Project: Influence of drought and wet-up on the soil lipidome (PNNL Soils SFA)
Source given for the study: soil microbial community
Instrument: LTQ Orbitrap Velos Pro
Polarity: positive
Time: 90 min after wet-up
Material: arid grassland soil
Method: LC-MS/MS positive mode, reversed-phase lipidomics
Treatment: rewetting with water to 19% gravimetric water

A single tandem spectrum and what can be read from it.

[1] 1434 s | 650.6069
(95.0850,0.02) C7H11+
(97.1005,0.01) C7H13+
(107.0849,0.01) C8H11+
(109.1009,0.01) C8H13+
(119.0852,0.02) C9H11+
(121.1005,0.02) C9H13+
(133.1008,0.02) C10H13+
(135.1167,0.01) C10H15+
(147.1165,0.01) C11H15+
(245.2258,0.05) C18H29+
(250.2523,0.02) C17H32N+
(262.2523,0.20) C18H32N+
(263.2363,0.08) C18H31O+
(280.2626,0.24) C18H34NO+
(298.2734,0.20) C18H36NO2+
(352.3558,0.01)
(370.3670,0.04) C23H48NO2+
(412.3771,0.01)
(454.3880,0.02) C27H52NO4+
(614.5851,0.02) C41H76NO2+ loss of 2 H2O
(632.5962,0.17) C41H78NO3+ loss of H2O
(650.6107,1.00) precursor
Result: Level 3: related to Cer 42:2;O2, with +O -CH2 (+1.9793 Da). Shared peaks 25, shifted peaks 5. Likely C41H79NO4, observed as [M+H]+.
